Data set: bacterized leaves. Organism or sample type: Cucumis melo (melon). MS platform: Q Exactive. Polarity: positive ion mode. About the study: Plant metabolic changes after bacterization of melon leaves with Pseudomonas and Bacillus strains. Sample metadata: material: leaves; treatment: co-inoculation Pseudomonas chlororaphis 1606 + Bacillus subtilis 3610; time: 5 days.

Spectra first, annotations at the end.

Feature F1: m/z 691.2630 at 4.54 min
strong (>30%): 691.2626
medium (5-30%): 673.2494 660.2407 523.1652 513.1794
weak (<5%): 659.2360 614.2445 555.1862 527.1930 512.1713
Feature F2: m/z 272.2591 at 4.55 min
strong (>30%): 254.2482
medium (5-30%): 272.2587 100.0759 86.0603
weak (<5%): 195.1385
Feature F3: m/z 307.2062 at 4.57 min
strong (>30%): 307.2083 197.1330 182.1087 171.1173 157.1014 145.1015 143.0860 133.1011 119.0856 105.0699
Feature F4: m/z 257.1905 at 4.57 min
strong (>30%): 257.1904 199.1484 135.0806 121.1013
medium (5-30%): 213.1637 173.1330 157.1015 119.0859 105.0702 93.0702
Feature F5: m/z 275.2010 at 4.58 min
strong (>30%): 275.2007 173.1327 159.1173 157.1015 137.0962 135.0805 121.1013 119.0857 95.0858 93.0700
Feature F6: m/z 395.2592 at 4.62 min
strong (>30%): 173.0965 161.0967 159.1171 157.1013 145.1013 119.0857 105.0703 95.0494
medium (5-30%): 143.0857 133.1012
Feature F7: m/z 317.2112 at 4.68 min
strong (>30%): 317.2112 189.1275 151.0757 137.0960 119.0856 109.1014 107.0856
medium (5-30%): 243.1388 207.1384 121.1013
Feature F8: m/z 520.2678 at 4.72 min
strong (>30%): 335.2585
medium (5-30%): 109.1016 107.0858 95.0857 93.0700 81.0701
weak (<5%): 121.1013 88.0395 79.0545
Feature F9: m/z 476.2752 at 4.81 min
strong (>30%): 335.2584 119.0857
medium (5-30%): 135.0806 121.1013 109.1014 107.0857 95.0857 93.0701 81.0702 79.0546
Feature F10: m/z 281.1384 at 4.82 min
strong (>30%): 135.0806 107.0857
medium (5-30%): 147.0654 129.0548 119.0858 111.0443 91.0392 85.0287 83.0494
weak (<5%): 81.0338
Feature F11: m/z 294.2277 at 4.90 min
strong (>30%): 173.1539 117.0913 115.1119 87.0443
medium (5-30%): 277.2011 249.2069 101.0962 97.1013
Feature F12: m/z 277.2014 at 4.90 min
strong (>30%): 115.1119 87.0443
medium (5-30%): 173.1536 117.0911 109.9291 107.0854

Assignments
F1 (691.2630): C34H34F3N8O5+ fits the precursor and fragments; [M+H]+ of C34H33F3N8O5. Structure not assigned.
Annotated peaks: 691.2626 C34H34F3N8O5+ (precursor) | 673.2494 C34H32F3N8O4+ (loss of H2O) | 660.2407 C33H31F3N8O4+• | 659.2360 C33H30F3N8O4+ (loss of CH4O)
F2 (272.2591): Ion C16H34NO2+, likely [M+H]+ of C16H33NO2; structure open.
Annotated peaks: 272.2587 C16H34NO2+ (precursor) | 254.2482 C16H32NO+ (loss of H2O) | 100.0759 C5H10NO+ | 86.0603 C4H8NO+
Ranked candidates for C16H33NO2 [M+H]+: CCCCCCCCCCCCN1CCOC(O)C1 (in silico) 11% | other 89%
F3 (307.2062): Unassigned.
F4 (257.1905): The ion is C18H25O+. Likely class: Prenol lipids.
Annotated peaks: 257.1904 C18H25O+ (precursor) | 213.1637 C16H21+ (loss of C2H4O) | 199.1484 C15H19+ (loss of C3H6O) | 173.1330 C13H17+ (loss of C5H8O) | 157.1015 C12H13+ | 135.0806 C9H11O+ | 121.1013 C9H13+ | 119.0859 C9H11+ | 105.0702 C8H9+ | 93.0702 C7H9+
F5 (275.2010): The ion is C18H27O2+. Likely class: Prenol lipids.
Annotated peaks: 275.2007 C18H27O2+ (precursor) | 173.1327 C13H17+ | 159.1173 C12H15+ | 157.1015 C12H13+ | 137.0962 C9H13O+ | 135.0805 C9H11O+ | 121.1013 C9H13+ | 119.0857 C9H11+ | 95.0858 C7H11+ | 93.0700 C7H9+
F6 (395.2592): The ion is C26H35O3+.
Annotated peaks: 173.0965 C12H13O+ | 161.0967 C11H13O+ | 159.1171 C12H15+ | 157.1013 C12H13+ | 145.1013 C11H13+ | 143.0857 C11H11+ | 133.1012 C10H13+ | 119.0857 C9H11+ | 105.0703 C8H9+ | 95.0494 C6H7O+
F7 (317.2112): The ion is C20H29O3+.
Annotated peaks: 317.2112 C20H29O3+ (precursor) | 243.1388 C16H19O2+ (loss of C4H10O) | 207.1384 C13H19O2+ | 189.1275 C13H17O+ | 151.0757 C9H11O2+ | 137.0960 C9H13O+ | 121.1013 C9H13+ | 119.0856 C9H11+ | 109.1014 C8H13+ | 107.0856 C8H11+
F8 (520.2678): The ion is C24H43NO9P+. Likely class: Glycerophospholipids.
Annotated peaks: 335.2585 C21H35O3+ | 109.1016 C8H13+ | 107.0858 C8H11+ | 95.0857 C7H11+ | 93.0700 C7H9+ | 81.0701 C6H9+
F9 (476.2752): The ion is C23H43NO7P+. Likely class: Glycerophospholipids.
Annotated peaks: 335.2584 C21H35O3+ | 135.0806 C9H11O+ | 121.1013 C9H13+ | 119.0857 C9H11+ | 109.1014 C8H13+ | 107.0857 C8H11+ | 95.0857 C7H11+ | 93.0701 C7H9+ | 81.0702 C6H9+ | 79.0546 C6H7+
F10 (281.1384): The ion is C15H21O5+.
Annotated peaks: 147.0654 C6H11O4+ | 135.0806 C9H11O+ | 129.0548 C6H9O3+ | 119.0858 C9H11+ | 111.0443 C6H7O2+ | 107.0857 C8H11+ | 91.0392 C3H7O3+ | 85.0287 C4H5O2+ | 83.0494 C5H7O+
Ranked candidates for C15H22O6 [M+H-H2O]+: Cc1ccc(C2OC(CO)C(O)C(C(O)CO)O2)cc1C 9% | Cc1ccc(C2OCC(O)C(C(O)C(O)CO)O2)c(C)c1 5% | other 86%
F11 (294.2277): Ion C14H32NO5+, likely [M+NH4]+ of C14H28O5; structure open.
Annotated peaks: 277.2011 C14H29O5+ (loss of NH3) | 249.2069 C13H29O4+ (loss of CH3NO) | 173.1539 C10H21O2+ | 117.0913 C6H13O2+ | 115.1119 C7H15O+ | 101.0962 C6H13O+ | 97.1013 C7H13+ | 87.0443 C4H7O2+
Ranked candidates for C14H28O5 [M+NH4]+: 2-[2-(2-butoxypropoxy)propoxy]propyl formate, CCCCOC(C)COC(C)COC(C)COC=O 9% | CCCCOCC(C)OCC(C)OCC(C)OC=O (in silico) 7% | CCCCOCCCOCCCOCCCOC=O (in silico) 3% | 2-[2-(2-butan-2-yloxypropoxy)propoxy]propyl formate, CCC(C)OC(C)COC(C)COC(C)COC=O 3% | other 78%
F12 (277.2014): The ion is C14H29O5+.
Annotated peaks: 173.1536 C10H21O2+ | 117.0911 C6H13O2+ | 115.1119 C7H15O+ | 107.0854 C8H11+ | 87.0443 C4H7O2+
